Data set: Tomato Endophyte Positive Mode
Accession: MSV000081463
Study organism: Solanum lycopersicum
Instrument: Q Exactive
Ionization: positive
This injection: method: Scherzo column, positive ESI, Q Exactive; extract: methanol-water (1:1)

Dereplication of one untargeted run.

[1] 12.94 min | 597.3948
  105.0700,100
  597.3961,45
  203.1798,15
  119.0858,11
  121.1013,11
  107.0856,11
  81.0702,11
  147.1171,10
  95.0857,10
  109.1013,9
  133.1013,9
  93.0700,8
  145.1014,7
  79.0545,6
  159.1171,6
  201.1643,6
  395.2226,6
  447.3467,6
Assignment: Best ion formula, uncertain: C40H53O4+. Confidence 0.78.
Assigned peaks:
- m/z 79.0545 C6H7+
- m/z 81.0702 C6H9+
- m/z 93.0700 C7H9+
- m/z 95.0857 C7H11+
- m/z 105.0700 C8H9+
- m/z 107.0856 C8H11+
- m/z 109.1013 C8H13+
- m/z 119.0858 C9H11+
- m/z 121.1013 C9H13+
- m/z 133.1013 C10H13+
- m/z 145.1014 C11H13+
- m/z 147.1171 C11H15+
- m/z 159.1171 C12H15+
- m/z 201.1643 C15H21+
- m/z 203.1798 C15H23+
- m/z 395.2226 C25H31O4+
- m/z 447.3467 C28H47O4+ (loss of C12H6)
- m/z 597.3961 C40H53O4+ (precursor)

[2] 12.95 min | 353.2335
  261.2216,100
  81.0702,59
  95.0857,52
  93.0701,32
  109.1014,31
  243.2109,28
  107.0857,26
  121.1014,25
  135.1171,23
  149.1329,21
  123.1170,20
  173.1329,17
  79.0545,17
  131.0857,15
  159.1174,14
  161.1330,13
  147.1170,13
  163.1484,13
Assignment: Composition C20H33O5+; not identified further. This ion alone may not settle the call. Confidence 0.91.
Assigned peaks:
- m/z 79.0545 C6H7+
- m/z 81.0702 C6H9+
- m/z 93.0701 C7H9+
- m/z 95.0857 C7H11+
- m/z 107.0857 C8H11+
- m/z 109.1014 C8H13+
- m/z 121.1014 C9H13+
- m/z 123.1170 C9H15+
- m/z 131.0857 C10H11+
- m/z 135.1171 C10H15+
- m/z 147.1170 C11H15+
- m/z 149.1329 C11H17+
- m/z 159.1174 C12H15+ (loss of C8H18O5)
- m/z 161.1330 C12H17+ (loss of C8H16O5)
- m/z 163.1484 C12H19+ (loss of C8H14O5)
- m/z 173.1329 C13H17+ (loss of C7H16O5)
- m/z 243.2109 C18H27+ (loss of C2H6O5)
- m/z 261.2216 C18H29O+ (loss of C2H4O4)

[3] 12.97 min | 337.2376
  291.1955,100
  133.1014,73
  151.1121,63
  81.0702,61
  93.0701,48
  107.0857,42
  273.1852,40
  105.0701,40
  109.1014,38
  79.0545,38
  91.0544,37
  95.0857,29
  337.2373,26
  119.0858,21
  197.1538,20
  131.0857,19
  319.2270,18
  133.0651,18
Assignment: Composition C20H33O4+; not identified further. Confidence 1.00.
Assigned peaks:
- m/z 79.0545 C6H7+
- m/z 81.0702 C6H9+
- m/z 91.0544 C7H7+
- m/z 93.0701 C7H9+
- m/z 95.0857 C7H11+
- m/z 105.0701 C8H9+
- m/z 107.0857 C8H11+
- m/z 109.1014 C8H13+
- m/z 119.0858 C9H11+
- m/z 131.0857 C10H11+
- m/z 133.0651 C9H9O+
- m/z 133.1014 C10H13+
- m/z 151.1121 C10H15O+ (loss of C10H18O3)
- m/z 197.1538 C12H21O2+ (loss of C8H12O2)
- m/z 273.1852 C18H25O2+ (loss of C2H8O2)
- m/z 291.1955 C18H27O3+ (loss of C2H6O)
- m/z 319.2270 C20H31O3+ (loss of H2O)
- m/z 337.2373 C20H33O4+ (precursor)

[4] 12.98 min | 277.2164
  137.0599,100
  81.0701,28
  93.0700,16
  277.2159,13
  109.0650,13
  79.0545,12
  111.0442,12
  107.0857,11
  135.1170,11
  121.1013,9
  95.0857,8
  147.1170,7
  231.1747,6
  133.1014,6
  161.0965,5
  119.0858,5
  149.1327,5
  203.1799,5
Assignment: Composition C18H29O2+; not identified further. Confidence 1.00.
Assigned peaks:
- m/z 79.0545 C6H7+ (loss of C12H22O2)
- m/z 81.0701 C6H9+ (loss of C12H20O2)
- m/z 93.0700 C7H9+ (loss of C11H20O2)
- m/z 95.0857 C7H11+ (loss of C11H18O2)
- m/z 107.0857 C8H11+ (loss of C10H18O2)
- m/z 109.0650 C7H9O+ (loss of C11H20O)
- m/z 111.0442 C6H7O2+ (loss of C12H22)
- m/z 119.0858 C9H11+ (loss of C9H18O2)
- m/z 121.1013 C9H13+ (loss of C9H16O2)
- m/z 133.1014 C10H13+ (loss of C8H16O2)
- m/z 135.1170 C10H15+ (loss of C8H14O2)
- m/z 137.0599 C8H9O2+ (loss of C10H20)
- m/z 147.1170 C11H15+ (loss of C7H14O2)
- m/z 149.1327 C11H17+ (loss of C7H12O2)
- m/z 161.0965 C11H13O+ (loss of C7H16O)
- m/z 203.1799 C15H23+ (loss of C3H6O2)
- m/z 231.1747 C16H23O+ (loss of C2H6O)
- m/z 277.2159 C18H29O2+ (precursor)

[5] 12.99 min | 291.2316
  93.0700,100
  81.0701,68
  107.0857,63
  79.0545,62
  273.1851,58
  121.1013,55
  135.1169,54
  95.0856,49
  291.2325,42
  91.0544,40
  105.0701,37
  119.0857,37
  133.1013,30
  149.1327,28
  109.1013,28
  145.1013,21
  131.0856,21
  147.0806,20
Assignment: Composition C19H31O2+; not identified further. Confidence 1.00.
Assigned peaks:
- m/z 79.0545 C6H7+
- m/z 81.0701 C6H9+
- m/z 91.0544 C7H7+
- m/z 93.0700 C7H9+ (loss of C12H22O2)
- m/z 95.0856 C7H11+ (loss of C12H20O2)
- m/z 105.0701 C8H9+ (loss of C11H22O2)
- m/z 107.0857 C8H11+ (loss of C11H20O2)
- m/z 109.1013 C8H13+ (loss of C11H18O2)
- m/z 119.0857 C9H11+ (loss of C10H20O2)
- m/z 121.1013 C9H13+ (loss of C10H18O2)
- m/z 131.0856 C10H11+ (loss of C9H20O2)
- m/z 133.1013 C10H13+ (loss of C9H18O2)
- m/z 135.1169 C10H15+ (loss of C9H16O2)
- m/z 145.1013 C11H13+ (loss of C8H18O2)
- m/z 147.0806 C10H11O+ (loss of C9H20O)
- m/z 149.1327 C11H17+ (loss of C8H14O2)
- m/z 291.2325 C19H31O2+ (precursor)

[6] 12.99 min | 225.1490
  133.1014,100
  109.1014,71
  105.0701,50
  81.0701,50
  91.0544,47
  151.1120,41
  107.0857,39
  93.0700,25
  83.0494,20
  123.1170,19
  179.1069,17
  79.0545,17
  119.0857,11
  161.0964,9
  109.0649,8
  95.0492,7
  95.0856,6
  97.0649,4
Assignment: Ion C13H21O3+, likely [M+H]+ of C13H20O3; structure open. Confidence 0.86.
Assigned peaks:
- m/z 79.0545 C6H7+ (loss of C7H14O3)
- m/z 81.0701 C6H9+ (loss of C7H12O3)
- m/z 83.0494 C5H7O+ (loss of C8H14O2)
- m/z 91.0544 C7H7+ (loss of C6H14O3)
- m/z 93.0700 C7H9+ (loss of C6H12O3)
- m/z 95.0492 C6H7O+ (loss of C7H14O2)
- m/z 95.0856 C7H11+ (loss of C6H10O3)
- m/z 97.0649 C6H9O+ (loss of C7H12O2)
- m/z 105.0701 C8H9+ (loss of C5H12O3)
- m/z 107.0857 C8H11+ (loss of C5H10O3)
- m/z 109.0649 C7H9O+ (loss of C6H12O2)
- m/z 109.1014 C8H13+ (loss of C5H8O3)
- m/z 119.0857 C9H11+ (loss of C4H10O3)
- m/z 123.1170 C9H15+ (loss of C4H6O3)
- m/z 133.1014 C10H13+ (loss of C3H8O3)
- m/z 151.1120 C10H15O+ (loss of C3H6O2)
- m/z 161.0964 C11H13O+ (loss of C2H8O2)
- m/z 179.1069 C11H15O2+ (loss of C2H6O)

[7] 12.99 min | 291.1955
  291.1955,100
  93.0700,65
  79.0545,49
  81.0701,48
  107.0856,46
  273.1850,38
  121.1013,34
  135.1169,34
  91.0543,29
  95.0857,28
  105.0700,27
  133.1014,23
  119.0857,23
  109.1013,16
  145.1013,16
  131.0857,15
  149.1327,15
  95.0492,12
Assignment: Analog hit: FA 18:4+1O | CCC=CCC1C(=O)C=CC1CCCCCCCC(=O)O | [M+H-H2O]+ | delta +15.9949 | +O. Ion formula C18H27O3+. Reads as an extra oxygen (hydroxylated or oxidized form). The formula is firmer than the structure. Co-elutes with 3, which gives this ion as a fragment: possibly formed in the source.
Assigned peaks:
- m/z 79.0545 C6H7+
- m/z 81.0701 C6H9+
- m/z 91.0543 C7H7+
- m/z 93.0700 C7H9+ (loss of C11H18O3)
- m/z 95.0492 C6H7O+ (loss of C12H20O2)
- m/z 95.0857 C7H11+ (loss of C11H16O3)
- m/z 105.0700 C8H9+ (loss of C10H18O3)
- m/z 107.0856 C8H11+ (loss of C10H16O3)
- m/z 109.1013 C8H13+ (loss of C10H14O3)
- m/z 119.0857 C9H11+ (loss of C9H16O3)
- m/z 121.1013 C9H13+ (loss of C9H14O3)
- m/z 131.0857 C10H11+ (loss of C8H16O3)
- m/z 133.1014 C10H13+ (loss of C8H14O3)
- m/z 135.1169 C10H15+ (loss of C8H12O3)
- m/z 145.1013 C11H13+ (loss of C7H14O3)
- m/z 149.1327 C11H17+ (loss of C7H10O3)
- m/z 273.1850 C18H25O2+ (loss of H2O)
- m/z 291.1955 C18H27O3+ (precursor)

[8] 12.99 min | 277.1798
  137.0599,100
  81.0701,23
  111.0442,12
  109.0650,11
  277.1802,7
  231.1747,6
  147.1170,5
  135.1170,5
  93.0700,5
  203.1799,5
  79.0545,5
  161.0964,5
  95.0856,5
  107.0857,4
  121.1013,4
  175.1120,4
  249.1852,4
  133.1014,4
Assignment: Composition C17H25O3+; not identified further. Confidence 1.00.
Assigned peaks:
- m/z 79.0545 C6H7+ (loss of C11H18O3)
- m/z 81.0701 C6H9+ (loss of C11H16O3)
- m/z 93.0700 C7H9+ (loss of C10H16O3)
- m/z 95.0856 C7H11+ (loss of C10H14O3)
- m/z 107.0857 C8H11+ (loss of C9H14O3)
- m/z 109.0650 C7H9O+ (loss of C10H16O2)
- m/z 111.0442 C6H7O2+ (loss of C11H18O)
- m/z 121.1013 C9H13+ (loss of C8H12O3)
- m/z 135.1170 C10H15+ (loss of C7H10O3)
- m/z 137.0599 C8H9O2+ (loss of C9H16O)
- m/z 147.1170 C11H15+ (loss of C6H10O3)
- m/z 161.0964 C11H13O+ (loss of C6H12O2)
- m/z 175.1120 C12H15O+ (loss of C5H10O2)
- m/z 203.1799 C15H23+ (loss of C2H2O3)
- m/z 231.1747 C16H23O+ (loss of CH2O2)
- m/z 277.1802 C17H25O3+ (precursor)

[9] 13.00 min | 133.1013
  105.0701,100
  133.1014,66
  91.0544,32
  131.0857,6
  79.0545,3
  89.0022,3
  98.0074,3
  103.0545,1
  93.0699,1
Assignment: Composition C10H13+; not identified further. Confidence 1.00.
Assigned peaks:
- m/z 91.0544 C7H7+ (loss of C3H6)
- m/z 105.0701 C8H9+ (loss of C2H4)
- m/z 133.1014 C10H13+ (precursor)

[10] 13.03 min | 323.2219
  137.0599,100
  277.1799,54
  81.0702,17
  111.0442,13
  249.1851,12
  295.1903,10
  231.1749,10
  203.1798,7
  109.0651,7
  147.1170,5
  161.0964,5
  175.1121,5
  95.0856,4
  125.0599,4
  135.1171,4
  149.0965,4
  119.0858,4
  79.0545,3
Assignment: Composition C19H31O4+; not identified further. Confidence 0.99.
Assigned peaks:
- m/z 81.0702 C6H9+
- m/z 95.0856 C7H11+
- m/z 109.0651 C7H9O+
- m/z 111.0442 C6H7O2+
- m/z 125.0599 C7H9O2+ (loss of C12H22O2)
- m/z 135.1171 C10H15+ (loss of C9H16O4)
- m/z 137.0599 C8H9O2+ (loss of C11H22O2)
- m/z 147.1170 C11H15+ (loss of C8H16O4)
- m/z 161.0964 C11H13O+ (loss of C8H18O3)
- m/z 175.1121 C12H15O+ (loss of C7H16O3)
- m/z 203.1798 C15H23+ (loss of C4H8O4)
- m/z 231.1749 C16H23O+ (loss of C3H8O3)
- m/z 249.1851 C16H25O2+ (loss of C3H6O2)
- m/z 277.1799 C17H25O3+ (loss of C2H6O)
- m/z 295.1903 C17H27O4+ (loss of C2H4)

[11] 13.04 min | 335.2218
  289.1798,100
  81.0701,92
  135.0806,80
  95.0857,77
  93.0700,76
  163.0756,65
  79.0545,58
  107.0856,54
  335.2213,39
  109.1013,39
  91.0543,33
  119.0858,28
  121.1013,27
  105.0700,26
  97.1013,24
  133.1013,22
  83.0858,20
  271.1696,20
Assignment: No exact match. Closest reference: 5-(1,2,4a,5-tetramethyl-7-oxo-3,4,8,8a-tetrahydro-2H-naphthalen-1-yl)-3-methylpentanoic acid, CC1=CC(=O)CC2C1(C)CCC(C)C2(C)CCC(C)CC(=O)O ([M+H]+ 321.2424), shifted by +13.9793 (+O -H2). Formula C20H30O4, [M+H]+. The formula is firmer than the structure.
Assigned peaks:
- m/z 79.0545 C6H7+
- m/z 81.0701 C6H9+
- m/z 83.0858 C6H11+
- m/z 91.0543 C7H7+
- m/z 93.0700 C7H9+
- m/z 95.0857 C7H11+
- m/z 97.1013 C7H13+
- m/z 105.0700 C8H9+
- m/z 107.0856 C8H11+
- m/z 109.1013 C8H13+
- m/z 119.0858 C9H11+
- m/z 121.1013 C9H13+
- m/z 133.1013 C10H13+
- m/z 135.0806 C9H11O+
- m/z 163.0756 C10H11O2+ (loss of C10H20O2)
- m/z 335.2213 C20H31O4+ (precursor)

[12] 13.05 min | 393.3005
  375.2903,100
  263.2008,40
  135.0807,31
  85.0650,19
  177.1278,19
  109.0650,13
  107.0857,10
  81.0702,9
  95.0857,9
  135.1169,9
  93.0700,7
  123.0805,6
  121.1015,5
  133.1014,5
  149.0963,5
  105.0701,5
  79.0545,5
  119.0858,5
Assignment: Best ion formula, uncertain: C24H41O4+. Confidence 0.86.
Assigned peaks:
- m/z 79.0545 C6H7+
- m/z 81.0702 C6H9+
- m/z 85.0650 C5H9O+
- m/z 93.0700 C7H9+
- m/z 95.0857 C7H11+
- m/z 105.0701 C8H9+
- m/z 107.0857 C8H11+
- m/z 109.0650 C7H9O+
- m/z 119.0858 C9H11+
- m/z 121.1015 C9H13+
- m/z 123.0805 C8H11O+
- m/z 133.1014 C10H13+
- m/z 135.0807 C9H11O+
- m/z 135.1169 C10H15+
- m/z 149.0963 C10H13O+
- m/z 177.1278 C12H17O+
- m/z 263.2008 C17H27O2+ (loss of C7H14O2)
- m/z 375.2903 C24H39O3+ (loss of H2O)

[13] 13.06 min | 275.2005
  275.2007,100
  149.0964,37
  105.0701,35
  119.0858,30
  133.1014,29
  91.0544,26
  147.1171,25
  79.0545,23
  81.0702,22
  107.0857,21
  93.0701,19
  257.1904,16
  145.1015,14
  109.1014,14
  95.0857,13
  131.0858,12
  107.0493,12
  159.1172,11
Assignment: Composition C18H27O2+; not identified further. Confidence 1.00.
Assigned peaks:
- m/z 79.0545 C6H7+ (loss of C12H20O2)
- m/z 81.0702 C6H9+ (loss of C12H18O2)
- m/z 91.0544 C7H7+ (loss of C11H20O2)
- m/z 93.0701 C7H9+ (loss of C11H18O2)
- m/z 95.0857 C7H11+ (loss of C11H16O2)
- m/z 105.0701 C8H9+ (loss of C10H18O2)
- m/z 107.0493 C7H7O+ (loss of C11H20O)
- m/z 107.0857 C8H11+ (loss of C10H16O2)
- m/z 109.1014 C8H13+ (loss of C10H14O2)
- m/z 119.0858 C9H11+ (loss of C9H16O2)
- m/z 131.0858 C10H11+ (loss of C8H16O2)
- m/z 133.1014 C10H13+ (loss of C8H14O2)
- m/z 145.1015 C11H13+ (loss of C7H14O2)
- m/z 147.1171 C11H15+ (loss of C7H12O2)
- m/z 149.0964 C10H13O+ (loss of C8H14O)
- m/z 159.1172 C12H15+ (loss of C6H12O2)
- m/z 257.1904 C18H25O+ (loss of H2O)
- m/z 275.2007 C18H27O2+ (precursor)

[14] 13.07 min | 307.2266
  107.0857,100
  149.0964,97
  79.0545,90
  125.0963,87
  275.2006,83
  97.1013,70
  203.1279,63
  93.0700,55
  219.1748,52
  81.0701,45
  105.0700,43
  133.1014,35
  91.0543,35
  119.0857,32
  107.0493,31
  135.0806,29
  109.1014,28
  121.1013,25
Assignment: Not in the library, but it fragments like FA 18:4;O offset by +14.0157 = +CH2. So [M+H]+ of C19H30O3. Suggests one more CH2 (methylated form or homolog). The scaffold is a hypothesis.
Assigned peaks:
- m/z 79.0545 C6H7+
- m/z 81.0701 C6H9+
- m/z 91.0543 C7H7+
- m/z 93.0700 C7H9+
- m/z 97.1013 C7H13+
- m/z 105.0700 C8H9+
- m/z 107.0493 C7H7O+
- m/z 107.0857 C8H11+
- m/z 109.1014 C8H13+ (loss of C11H18O3)
- m/z 119.0857 C9H11+ (loss of C10H20O3)
- m/z 121.1013 C9H13+ (loss of C10H18O3)
- m/z 125.0963 C8H13O+ (loss of C11H18O2)
- m/z 133.1014 C10H13+ (loss of C9H18O3)
- m/z 135.0806 C9H11O+ (loss of C10H20O2)
- m/z 149.0964 C10H13O+ (loss of C9H18O2)
- m/z 275.2006 C18H27O2+ (loss of CH4O)

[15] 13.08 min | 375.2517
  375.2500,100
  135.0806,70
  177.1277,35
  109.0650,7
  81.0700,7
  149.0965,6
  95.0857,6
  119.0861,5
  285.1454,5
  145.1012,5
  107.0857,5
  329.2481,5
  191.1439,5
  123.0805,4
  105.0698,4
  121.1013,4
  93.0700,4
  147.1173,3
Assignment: Not annotated.

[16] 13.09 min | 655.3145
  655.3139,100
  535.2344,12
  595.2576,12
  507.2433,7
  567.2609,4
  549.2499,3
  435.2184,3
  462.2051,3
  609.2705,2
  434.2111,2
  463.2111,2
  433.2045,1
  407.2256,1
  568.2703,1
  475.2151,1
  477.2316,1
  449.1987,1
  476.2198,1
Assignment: Unassigned.

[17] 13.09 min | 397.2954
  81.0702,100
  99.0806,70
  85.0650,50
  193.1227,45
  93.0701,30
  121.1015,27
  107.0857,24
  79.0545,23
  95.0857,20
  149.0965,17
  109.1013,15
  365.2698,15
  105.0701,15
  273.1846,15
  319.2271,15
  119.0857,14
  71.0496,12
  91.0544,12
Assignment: Best ion formula, uncertain: C23H41O5+. Confidence 0.77.
Assigned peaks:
- m/z 71.0496 C4H7O+
- m/z 79.0545 C6H7+
- m/z 81.0702 C6H9+
- m/z 85.0650 C5H9O+
- m/z 91.0544 C7H7+
- m/z 93.0701 C7H9+
- m/z 95.0857 C7H11+
- m/z 99.0806 C6H11O+
- m/z 105.0701 C8H9+
- m/z 107.0857 C8H11+
- m/z 109.1013 C8H13+
- m/z 119.0857 C9H11+
- m/z 121.1015 C9H13+
- m/z 149.0965 C10H13O+
- m/z 193.1227 C12H17O2+
- m/z 319.2271 C20H31O3+ (loss of C3H10O2)
- m/z 365.2698 C22H37O4+ (loss of CH4O)

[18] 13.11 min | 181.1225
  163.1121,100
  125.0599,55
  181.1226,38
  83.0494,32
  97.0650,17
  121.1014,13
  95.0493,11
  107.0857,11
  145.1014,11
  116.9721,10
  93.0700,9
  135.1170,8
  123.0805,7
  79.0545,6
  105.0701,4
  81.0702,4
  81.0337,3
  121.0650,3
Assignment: Ion C11H17O2+, likely [M+H]+ of C11H16O2; structure open. Confidence 0.95.
Possible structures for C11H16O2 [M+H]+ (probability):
- 3-methyl-1-(7-oxabicyclo[2.2.1]heptan-2-yl)but-2-en-1-one, CC(C)=CC(=O)C1CC2CCC1O2, p=10%
- 2,2-dimethyl-5,6,7,8-tetrahydro-3H-chromen-4-one, CC1(C)CC(=O)C2=C(CCCC2)O1, p=6%
- CC(C)=CC(=O)CC1CCCC1=O (in silico), p=3%
- none of these, p=81%
Assigned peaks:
- m/z 79.0545 C6H7+ (loss of C5H10O2)
- m/z 83.0494 C5H7O+ (loss of C6H10O)
- m/z 93.0700 C7H9+ (loss of C4H8O2)
- m/z 95.0493 C6H7O+ (loss of C5H10O)
- m/z 97.0650 C6H9O+ (loss of C5H8O)
- m/z 105.0701 C8H9+ (loss of C3H8O2)
- m/z 107.0857 C8H11+ (loss of C3H6O2)
- m/z 121.1014 C9H13+ (loss of C2H4O2)
- m/z 123.0805 C8H11O+ (loss of C3H6O)
- m/z 125.0599 C7H9O2+ (loss of C4H8)
- m/z 135.1170 C10H15+ (loss of CH2O2)
- m/z 145.1014 C11H13+ (loss of 2 H2O)
- m/z 163.1121 C11H15O+ (loss of H2O)
- m/z 181.1226 C11H17O2+ (precursor)

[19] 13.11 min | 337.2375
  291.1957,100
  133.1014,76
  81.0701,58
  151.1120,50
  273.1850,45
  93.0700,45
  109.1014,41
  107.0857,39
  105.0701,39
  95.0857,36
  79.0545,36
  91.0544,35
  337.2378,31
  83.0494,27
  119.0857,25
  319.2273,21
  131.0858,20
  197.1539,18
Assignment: Composition C20H33O4+; not identified further. Confidence 1.00.
Assigned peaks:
- m/z 79.0545 C6H7+
- m/z 81.0701 C6H9+
- m/z 83.0494 C5H7O+
- m/z 91.0544 C7H7+
- m/z 93.0700 C7H9+
- m/z 95.0857 C7H11+
- m/z 105.0701 C8H9+
- m/z 107.0857 C8H11+
- m/z 109.1014 C8H13+
- m/z 119.0857 C9H11+
- m/z 131.0858 C10H11+
- m/z 133.1014 C10H13+
- m/z 151.1120 C10H15O+ (loss of C10H18O3)
- m/z 197.1539 C12H21O2+ (loss of C8H12O2)
- m/z 273.1850 C18H25O2+ (loss of C2H8O2)
- m/z 291.1957 C18H27O3+ (loss of C2H6O)
- m/z 319.2273 C20H31O3+ (loss of H2O)
- m/z 337.2378 C20H33O4+ (precursor)

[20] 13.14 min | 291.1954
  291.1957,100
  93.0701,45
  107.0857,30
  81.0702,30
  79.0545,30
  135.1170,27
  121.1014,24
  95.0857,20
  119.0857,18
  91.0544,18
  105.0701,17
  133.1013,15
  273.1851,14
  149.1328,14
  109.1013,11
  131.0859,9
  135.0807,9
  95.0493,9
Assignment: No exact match. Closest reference: FA 18:3;O ([M+H-H2O]+ 277.2162), shifted by +13.9793 (+O -H2). That gives C18H27O3+. Suggests CH2 oxidized to a carbonyl. Treat the relationship as a lead only. May be an in-source fragment of 19.
Assigned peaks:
- m/z 79.0545 C6H7+
- m/z 81.0702 C6H9+
- m/z 91.0544 C7H7+
- m/z 93.0701 C7H9+ (loss of C11H18O3)
- m/z 95.0493 C6H7O+ (loss of C12H20O2)
- m/z 95.0857 C7H11+ (loss of C11H16O3)
- m/z 105.0701 C8H9+ (loss of C10H18O3)
- m/z 107.0857 C8H11+ (loss of C10H16O3)
- m/z 109.1013 C8H13+ (loss of C10H14O3)
- m/z 119.0857 C9H11+ (loss of C9H16O3)
- m/z 121.1014 C9H13+ (loss of C9H14O3)
- m/z 131.0859 C10H11+ (loss of C8H16O3)
- m/z 133.1013 C10H13+ (loss of C8H14O3)
- m/z 135.0807 C9H11O+ (loss of C9H16O2)
- m/z 135.1170 C10H15+ (loss of C8H12O3)
- m/z 149.1328 C11H17+ (loss of C7H10O3)
- m/z 273.1851 C18H25O2+ (loss of H2O)
- m/z 291.1957 C18H27O3+ (precursor)

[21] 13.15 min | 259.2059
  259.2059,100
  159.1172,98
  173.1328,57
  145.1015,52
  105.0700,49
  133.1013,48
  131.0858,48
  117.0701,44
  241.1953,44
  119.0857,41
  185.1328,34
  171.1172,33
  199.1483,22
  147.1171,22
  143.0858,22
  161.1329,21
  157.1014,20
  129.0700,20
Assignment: Composition C18H27O+; not identified further. Likely class: Fatty Acyls. Confidence 1.00.
Assigned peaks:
- m/z 105.0700 C8H9+ (loss of C10H18O)
- m/z 117.0701 C9H9+ (loss of C9H18O)
- m/z 119.0857 C9H11+ (loss of C9H16O)
- m/z 129.0700 C10H9+ (loss of C8H18O)
- m/z 131.0858 C10H11+ (loss of C8H16O)
- m/z 133.1013 C10H13+ (loss of C8H14O)
- m/z 143.0858 C11H11+ (loss of C7H16O)
- m/z 145.1015 C11H13+ (loss of C7H14O)
- m/z 147.1171 C11H15+ (loss of C7H12O)
- m/z 157.1014 C12H13+ (loss of C6H14O)
- m/z 159.1172 C12H15+ (loss of C6H12O)
- m/z 161.1329 C12H17+ (loss of C6H10O)
- m/z 171.1172 C13H15+ (loss of C5H12O)
- m/z 173.1328 C13H17+ (loss of C5H10O)
- m/z 185.1328 C14H17+ (loss of C4H10O)
- m/z 199.1483 C15H19+ (loss of C3H8O)
- m/z 241.1953 C18H25+ (loss of H2O)
- m/z 259.2059 C18H27O+ (precursor)

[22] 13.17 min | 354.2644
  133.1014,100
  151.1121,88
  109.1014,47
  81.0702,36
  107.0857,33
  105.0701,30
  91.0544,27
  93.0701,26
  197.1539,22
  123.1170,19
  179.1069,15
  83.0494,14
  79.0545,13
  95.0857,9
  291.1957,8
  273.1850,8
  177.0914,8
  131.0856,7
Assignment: Composition C20H36NO4+; not identified further. Likely class: Fatty Acyls. Confidence 1.00.
Assigned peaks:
- m/z 79.0545 C6H7+
- m/z 81.0702 C6H9+
- m/z 83.0494 C5H7O+
- m/z 91.0544 C7H7+
- m/z 93.0701 C7H9+
- m/z 95.0857 C7H11+
- m/z 105.0701 C8H9+
- m/z 107.0857 C8H11+
- m/z 109.1014 C8H13+
- m/z 123.1170 C9H15+
- m/z 131.0856 C10H11+
- m/z 133.1014 C10H13+
- m/z 151.1121 C10H15O+
- m/z 177.0914 C11H13O2+ (loss of C9H23NO2)
- m/z 179.1069 C11H15O2+ (loss of C9H21NO2)
- m/z 197.1539 C12H21O2+ (loss of C8H15NO2)
- m/z 273.1850 C18H25O2+ (loss of C2H11NO2)
- m/z 291.1957 C18H27O3+ (loss of C2H9NO)

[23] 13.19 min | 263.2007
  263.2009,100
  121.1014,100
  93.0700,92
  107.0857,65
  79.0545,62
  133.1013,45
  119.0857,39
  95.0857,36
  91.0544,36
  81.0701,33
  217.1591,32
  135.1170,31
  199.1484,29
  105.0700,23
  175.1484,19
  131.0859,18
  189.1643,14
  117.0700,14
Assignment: Composition C17H27O2+; not identified further. Confidence 1.00.
Assigned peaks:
- m/z 79.0545 C6H7+ (loss of C11H20O2)
- m/z 81.0701 C6H9+ (loss of C11H18O2)
- m/z 91.0544 C7H7+ (loss of C10H20O2)
- m/z 93.0700 C7H9+ (loss of C10H18O2)
- m/z 95.0857 C7H11+ (loss of C10H16O2)
- m/z 105.0700 C8H9+ (loss of C9H18O2)
- m/z 107.0857 C8H11+ (loss of C9H16O2)
- m/z 117.0700 C9H9+ (loss of C8H18O2)
- m/z 119.0857 C9H11+ (loss of C8H16O2)
- m/z 121.1014 C9H13+ (loss of C8H14O2)
- m/z 131.0859 C10H11+ (loss of C7H16O2)
- m/z 133.1013 C10H13+ (loss of C7H14O2)
- m/z 135.1170 C10H15+ (loss of C7H12O2)
- m/z 175.1484 C13H19+ (loss of C4H8O2)
- m/z 189.1643 C14H21+ (loss of C3H6O2)
- m/z 199.1484 C15H19+ (loss of C2H8O2)
- m/z 217.1591 C15H21O+ (loss of C2H6O)
- m/z 263.2009 C17H27O2+ (precursor)

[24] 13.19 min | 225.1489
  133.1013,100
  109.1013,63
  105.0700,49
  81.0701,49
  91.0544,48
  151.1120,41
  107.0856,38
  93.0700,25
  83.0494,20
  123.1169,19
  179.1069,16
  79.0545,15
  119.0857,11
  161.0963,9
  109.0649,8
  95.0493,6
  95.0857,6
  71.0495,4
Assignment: Ion C13H21O3+, likely [M+H]+ of C13H20O3; structure open. Confidence 0.86.
Assigned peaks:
- m/z 79.0545 C6H7+ (loss of C7H14O3)
- m/z 81.0701 C6H9+ (loss of C7H12O3)
- m/z 83.0494 C5H7O+ (loss of C8H14O2)
- m/z 91.0544 C7H7+ (loss of C6H14O3)
- m/z 93.0700 C7H9+ (loss of C6H12O3)
- m/z 95.0493 C6H7O+ (loss of C7H14O2)
- m/z 95.0857 C7H11+ (loss of C6H10O3)
- m/z 105.0700 C8H9+ (loss of C5H12O3)
- m/z 107.0856 C8H11+ (loss of C5H10O3)
- m/z 109.0649 C7H9O+ (loss of C6H12O2)
- m/z 109.1013 C8H13+ (loss of C5H8O3)
- m/z 119.0857 C9H11+ (loss of C4H10O3)
- m/z 123.1169 C9H15+ (loss of C4H6O3)
- m/z 133.1013 C10H13+ (loss of C3H8O3)
- m/z 151.1120 C10H15O+ (loss of C3H6O2)
- m/z 161.0963 C11H13O+ (loss of C2H8O2)
- m/z 179.1069 C11H15O2+ (loss of C2H6O)

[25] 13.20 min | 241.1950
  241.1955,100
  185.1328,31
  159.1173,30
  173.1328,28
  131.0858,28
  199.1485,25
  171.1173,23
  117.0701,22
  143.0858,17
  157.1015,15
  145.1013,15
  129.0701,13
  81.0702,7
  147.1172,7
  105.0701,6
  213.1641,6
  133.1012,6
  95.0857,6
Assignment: Composition C18H25+; not identified further. Confidence 0.99.
Assigned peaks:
- m/z 81.0702 C6H9+ (loss of C12H16)
- m/z 95.0857 C7H11+ (loss of C11H14)
- m/z 105.0701 C8H9+ (loss of C10H16)
- m/z 117.0701 C9H9+ (loss of C9H16)
- m/z 129.0701 C10H9+ (loss of C8H16)
- m/z 131.0858 C10H11+ (loss of C8H14)
- m/z 133.1012 C10H13+ (loss of C8H12)
- m/z 143.0858 C11H11+ (loss of C7H14)
- m/z 145.1013 C11H13+ (loss of C7H12)
- m/z 147.1172 C11H15+ (loss of C7H10)
- m/z 157.1015 C12H13+ (loss of C6H12)
- m/z 159.1173 C12H15+ (loss of C6H10)
- m/z 171.1173 C13H15+ (loss of C5H10)
- m/z 173.1328 C13H17+ (loss of C5H8)
- m/z 185.1328 C14H17+ (loss of C4H8)
- m/z 199.1485 C15H19+ (loss of C3H6)
- m/z 213.1641 C16H21+ (loss of C2H4)
- m/z 241.1955 C18H25+ (precursor)

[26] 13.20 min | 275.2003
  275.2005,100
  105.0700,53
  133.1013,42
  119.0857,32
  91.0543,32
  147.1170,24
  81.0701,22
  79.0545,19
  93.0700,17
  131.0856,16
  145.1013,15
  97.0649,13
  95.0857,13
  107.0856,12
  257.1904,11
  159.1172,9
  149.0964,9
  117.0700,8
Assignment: Composition C18H27O2+; not identified further. Confidence 1.00.
Assigned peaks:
- m/z 79.0545 C6H7+ (loss of C12H20O2)
- m/z 81.0701 C6H9+ (loss of C12H18O2)
- m/z 91.0543 C7H7+ (loss of C11H20O2)
- m/z 93.0700 C7H9+ (loss of C11H18O2)
- m/z 95.0857 C7H11+ (loss of C11H16O2)
- m/z 97.0649 C6H9O+ (loss of C12H18O)
- m/z 105.0700 C8H9+ (loss of C10H18O2)
- m/z 107.0856 C8H11+ (loss of C10H16O2)
- m/z 117.0700 C9H9+ (loss of C9H18O2)
- m/z 119.0857 C9H11+ (loss of C9H16O2)
- m/z 131.0856 C10H11+ (loss of C8H16O2)
- m/z 133.1013 C10H13+ (loss of C8H14O2)
- m/z 145.1013 C11H13+ (loss of C7H14O2)
- m/z 147.1170 C11H15+ (loss of C7H12O2)
- m/z 149.0964 C10H13O+ (loss of C8H14O)
- m/z 159.1172 C12H15+ (loss of C6H12O2)
- m/z 257.1904 C18H25O+ (loss of H2O)
- m/z 275.2005 C18H27O2+ (precursor)

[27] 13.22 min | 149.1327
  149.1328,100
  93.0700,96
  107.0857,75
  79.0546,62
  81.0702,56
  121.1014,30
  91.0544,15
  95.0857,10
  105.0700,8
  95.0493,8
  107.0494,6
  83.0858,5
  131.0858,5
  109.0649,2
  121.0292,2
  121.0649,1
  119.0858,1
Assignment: Composition C11H17+; not identified further. Confidence 1.00.
Assigned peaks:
- m/z 79.0546 C6H7+ (loss of C5H10)
- m/z 81.0702 C6H9+ (loss of C5H8)
- m/z 83.0858 C6H11+ (loss of C5H6)
- m/z 91.0544 C7H7+ (loss of C4H10)
- m/z 93.0700 C7H9+ (loss of C4H8)
- m/z 95.0857 C7H11+ (loss of C4H6)
- m/z 105.0700 C8H9+ (loss of C3H8)
- m/z 107.0857 C8H11+ (loss of C3H6)
- m/z 121.1014 C9H13+ (loss of C2H4)
- m/z 149.1328 C11H17+ (precursor)

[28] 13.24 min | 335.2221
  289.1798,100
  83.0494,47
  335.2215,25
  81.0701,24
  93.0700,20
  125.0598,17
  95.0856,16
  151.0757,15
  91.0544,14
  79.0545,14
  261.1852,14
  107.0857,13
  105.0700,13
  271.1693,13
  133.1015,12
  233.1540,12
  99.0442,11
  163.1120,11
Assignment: Composition C20H31O4+; not identified further. Confidence 1.00.
Assigned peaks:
- m/z 79.0545 C6H7+
- m/z 81.0701 C6H9+
- m/z 83.0494 C5H7O+
- m/z 91.0544 C7H7+
- m/z 93.0700 C7H9+
- m/z 95.0856 C7H11+
- m/z 99.0442 C5H7O2+
- m/z 105.0700 C8H9+
- m/z 107.0857 C8H11+
- m/z 125.0598 C7H9O2+
- m/z 133.1015 C10H13+
- m/z 151.0757 C9H11O2+ (loss of C11H20O2)
- m/z 163.1120 C11H15O+ (loss of C9H16O3)
- m/z 233.1540 C15H21O2+ (loss of C5H10O2)
- m/z 261.1852 C17H25O2+ (loss of C3H6O2)
- m/z 271.1693 C18H23O2+ (loss of C2H8O2)
- m/z 289.1798 C18H25O3+ (loss of C2H6O)
- m/z 335.2215 C20H31O4+ (precursor)

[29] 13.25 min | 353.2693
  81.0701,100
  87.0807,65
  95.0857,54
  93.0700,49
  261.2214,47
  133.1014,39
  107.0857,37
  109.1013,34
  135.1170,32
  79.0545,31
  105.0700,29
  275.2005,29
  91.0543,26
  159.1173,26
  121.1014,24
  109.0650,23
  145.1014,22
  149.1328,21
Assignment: Ion C21H37O4+, likely [M+H]+ of C21H36O4; structure open. Confidence 0.87.
Assigned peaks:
- m/z 79.0545 C6H7+
- m/z 81.0701 C6H9+
- m/z 87.0807 C5H11O+
- m/z 91.0543 C7H7+
- m/z 93.0700 C7H9+
- m/z 95.0857 C7H11+
- m/z 105.0700 C8H9+
- m/z 107.0857 C8H11+
- m/z 109.0650 C7H9O+
- m/z 109.1013 C8H13+
- m/z 121.1014 C9H13+
- m/z 133.1014 C10H13+
- m/z 135.1170 C10H15+
- m/z 145.1014 C11H13+
- m/z 149.1328 C11H17+
- m/z 159.1173 C12H15+ (loss of C9H22O4)
- m/z 261.2214 C18H29O+ (loss of C3H8O3)
- m/z 275.2005 C18H27O2+ (loss of C3H10O2)
